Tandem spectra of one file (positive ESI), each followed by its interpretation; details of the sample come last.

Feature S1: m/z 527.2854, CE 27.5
67.0551 <694> <C5H7+>
69.0343 <395> <C4H5O+>
79.0550 <581> <C6H7+>
81.0342 <484> <C5H5O+>
81.0706 <894> <C6H9+>
85.0290 <437> <C4H5O2+>
91.0548 <781> <C7H7+>
93.0704 <654> <C7H9+>
95.0861 <300> <C7H11+>
97.0291 <319> <C5H5O2+>
105.0704 <740> <C8H9+>
107.0496 <428> <C7H7O+>
107.0860 <570> <C8H11+>
109.1016 <541> <C8H13+>
133.1013 <1000> <C10H13+>
151.1118 <812> <C10H15O+>
253.1433 <356> <C14H21O4+>
365.2333 <355> <C21H33O5+>
ID: The ion is C27H43O10+. Confidence 0.93.

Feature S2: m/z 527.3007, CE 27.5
67.0551 <105> <C5H7+>
79.0550 <79> <C6H7+>
81.0344 <65> <C5H5O+>
81.0706 <92> <C6H9+>
91.0547 <75> <C7H7+>
93.0706 <78> <C7H9+>
95.0862 <81> <C7H11+>
105.0704 <91> <C8H9+>
107.0496 <1000> <C7H7O+>
119.0858 <58> <C9H11+>
133.0646 <88> <C9H9O+>
145.0649 <61> <C10H9O+>
157.0649 <87> <C11H9O+>
171.0803 <62> <C12H11O+>
183.0803 <75> <C13H11O+>
211.1118 <64> <C15H15O+>
365.2465 <73>
527.2972 <146> <C31H43O7+ (precursor)>
ID: The ion is C31H43O7+. Confidence 0.95.

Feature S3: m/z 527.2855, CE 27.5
55.0552 <285> <C4H7+>
67.0551 <334> <C5H7+>
69.0344 <245> <C4H5O+>
69.0707 <269> <C5H9+>
79.0550 <310> <C6H7+>
81.0342 <346> <C5H5O+>
81.0706 <342> <C6H9+>
85.0290 <263> <C4H5O2+>
91.0548 <256> <C7H7+>
93.0705 <263> <C7H9+>
97.0290 <235> <C5H5O2+>
97.1018 <188> <C7H13+>
105.0704 <206> <C8H9+>
107.0497 <237> <C7H7O+>
223.1330 <176> <C13H19O3+>
273.1852 <243> <C18H25O2+>
291.1955 <1000> <C18H27O3+>
365.2325 <275> <C21H33O5+>
ID: The ion is C27H43O10+. Confidence 0.93.

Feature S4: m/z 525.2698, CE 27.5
67.0551 <245> <C5H7+>
69.0344 <400> <C4H5O+>
81.0342 <223> <C5H5O+>
81.0706 <281> <C6H9+>
85.0292 <323> <C4H5O2+>
85.0655 <760> <C5H9O+>
95.0861 <315> <C7H11+>
99.0810 <777> <C6H11O+>
105.0704 <304> <C8H9+>
107.0496 <258> <C7H7O+>
109.0288 <255> <C6H5O2+>
119.0860 <365> <C9H11+>
121.1015 <396> <C9H13+>
127.0393 <316> <C6H7O3+>
147.1170 <322> <C11H15+>
165.1278 <199> <C11H17O+>
259.2061 <1000> <C18H27O+>
525.2720 <316> <C27H41O10+ (precursor)>
ID: The ion is C27H41O10+. Confidence 0.96.

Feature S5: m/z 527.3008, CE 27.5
67.0550 <72> <C5H7+>
79.0549 <76> <C6H7+>
81.0343 <58> <C5H5O+>
81.0705 <58> <C6H9+>
91.0549 <71> <C7H7+>
93.0705 <81> <C7H9+>
95.0861 <69> <C7H11+>
105.0703 <81> <C8H9+>
107.0496 <1000> <C7H7O+>
119.0857 <56> <C9H11+>
133.0649 <72> <C9H9O+>
145.0650 <65> <C10H9O+>
157.0649 <84> <C11H9O+>
183.0805 <66> <C13H11O+>
211.1120 <67> <C15H15O+>
365.2475 <84> <C25H33O2+>
509.2887 <53>
527.2997 <130> <C31H43O7+ (precursor)>
ID: The ion is C31H43O7+. Confidence 0.95.

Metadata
Species named by the depositors: Bletilla striata
Mass spectrometer: Q Exactive
Project: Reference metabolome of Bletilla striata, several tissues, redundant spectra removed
